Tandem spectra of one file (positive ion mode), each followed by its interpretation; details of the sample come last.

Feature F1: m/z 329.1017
81.071	1	C6H9+
91.055	1	C7H7+
93.070	1	C7H9+
95.086	1	C7H11+
105.070	1	C8H9+
107.049	2	C7H7O+
107.086	1	C8H11+
109.101	1
118.042	1
119.086	1	C9H11+
121.101	1
133.101	1	C10H13+
145.101	1
167.071	1	C9H11O3+
197.060	1	C13H9O2+
239.070	5	C15H11O3+ loss of C3H6O3
240.078	6	C15H12O3+•
253.049	1	C15H9O4+ loss of C3H8O2
255.065	1	C15H11O4+ loss of C3H6O2
267.065	2	C16H11O4+ loss of C2H6O2
268.073	10	C16H12O4+•
270.088	1
271.060	1	C15H11O5+ loss of C3H6O
273.113	1	C16H17O4+ loss of C2O2
275.201	1
283.060	12	C16H11O5+ loss of C2H6O
285.076	10	C16H13O5+ loss of C2H4O
293.212	1
295.060	2	C17H11O5+ loss of CH6O
296.068	3	C17H12O5+•
297.039	1
299.055	15	C16H11O6+ loss of C2H6
311.202	1
313.070	3	C17H13O6+ loss of CH4
314.078	4	C17H14O6+•
329.102	100	C18H17O6+ precursor
C18H17O6+; most likely C18H16O6 as [M+H]+. No structure assigned. (p = 1.00). tR 10.3 min.

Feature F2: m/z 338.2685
71.086	46	C5H11+
79.055	44	C6H7+
81.071	73	C6H9+
83.086	24	C6H11+
91.055	30	C7H7+
93.070	47	C7H9+
95.050	20	C6H7O+
95.086	100	C7H11+
96.081	48
97.065	23	C6H9O+
97.102	20	C7H13+
99.081	48	C6H11O+
105.070	50	C8H9+
107.086	49	C8H11+
109.065	23	C7H9O+
109.102	38	C8H13+
111.081	20	C7H11O+
119.086	32	C9H11+
121.101	38	C9H13+
123.081	23	C8H11O+
131.086	26	C10H11+
133.101	32	C10H13+
135.117	24	C10H15+
137.046	33
139.112	20	C9H15O+
145.101	29	C11H13+
151.112	26	C10H15O+
163.112	27	C11H15O+
167.057	52
194.154	84	C12H20NO+
222.149	23	C13H20NO2+
227.103	37
241.155	44
289.180	35
303.232	20	C20H31O2+ loss of H2O + NH3
321.261	38
Ion formula C20H36NO3+; adduct and structure open. (p = 1.00). tR 10.4 min.

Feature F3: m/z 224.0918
79.055	3
81.071	3
91.055	3
93.070	2
94.066	2
94.074	2
95.086	3
96.089	2
99.081	2
103.055	5	C8H7+
105.070	12	C8H9+
107.050	2
107.086	2
108.089	2
109.102	3
110.105	2
117.058	3
119.073	2
120.045	12	C7H6NO+
121.065	2
122.105	2
130.065	3
131.049	3
132.081	85	C9H10N+ loss of C2H4O4
150.091	3
155.975	2
164.152	2
166.131	2
178.033	7
178.086	100	C10H12NO2+ loss of CH2O2
188.152	3
194.174	2
206.027	5
206.117	2
206.161	2
224.092	7	C11H14NO4+ precursor
C11H14NO4+; most likely C11H13NO4 as [M+H]+. No structure assigned. (p = 0.96). tR 10.5 min.
Structure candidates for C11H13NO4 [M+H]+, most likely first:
2-(carboxymethylamino)-3-phenylpropanoic acid, O=C(O)CNC(Cc1ccccc1)C(=O)O, p=0.37
other, p=0.63

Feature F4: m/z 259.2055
71.050	13	C4H7O+
79.055	18	C6H7+
81.070	20	C6H9+
91.055	18	C7H7+
93.070	26	C7H9+
95.086	21	C7H11+
97.065	8	C6H9O+
105.070	34	C8H9+
107.086	16	C8H11+
109.102	8	C8H13+
117.070	17	C9H9+
119.086	19	C9H11+
121.101	25	C9H13+
129.070	10	C10H9+
131.086	26	C10H11+
133.101	16	C10H13+
135.117	6	C10H15+
139.059	6
139.112	18	C9H15O+
143.086	12	C11H11+
145.101	33	C11H13+
147.117	15	C11H15+
149.096	10	C10H13O+
157.101	17	C12H13+
159.117	21	C12H15+
161.132	14	C12H17+ loss of C6H10O
171.117	18	C13H15+ loss of C5H12O
173.133	13	C13H17+ loss of C5H10O
175.148	13	C13H19+ loss of C5H8O
185.132	15	C14H17+ loss of C4H10O
199.148	12	C15H19+ loss of C3H8O
201.164	7	C15H21+ loss of C3H6O
213.163	9	C16H21+ loss of C2H6O
215.179	9	C16H23+ loss of C2H4O
241.195	53	C18H25+ loss of H2O
259.206	100	C18H27O+ precursor
Ion formula C18H27O+; adduct and structure open. (p = 1.00). tR 10.6 min.

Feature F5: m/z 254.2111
81.070	6	C6H9+
83.086	8	C6H11+
85.065	9	C5H9O+
93.070	3
95.086	6	C7H11+
97.102	7	C7H13+
105.070	1
107.086	11	C8H11+
109.101	8	C8H13+
119.086	1
121.101	37	C9H13+
123.117	26	C9H15+
125.096	3
127.112	13	C8H15O+
133.101	1
135.117	27	C10H15+
137.096	3
137.132	2
141.127	4
149.132	29	C11H17+
151.112	2
151.148	2
161.132	1
163.148	2
191.179	100	C14H23+ loss of CH5NO2
209.190	8	C14H25O+ loss of CH3NO
219.174	1
237.184	2
254.213	1	C15H28NO2+ precursor
Ion formula C15H28NO2+; adduct and structure open. (p = 1.00). tR 10.7 min.

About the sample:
Sample origin: Streptomyces clavuligerus
Instrument: Q Exactive
Genotype: nocE overexpression
Extract: methanol
Project: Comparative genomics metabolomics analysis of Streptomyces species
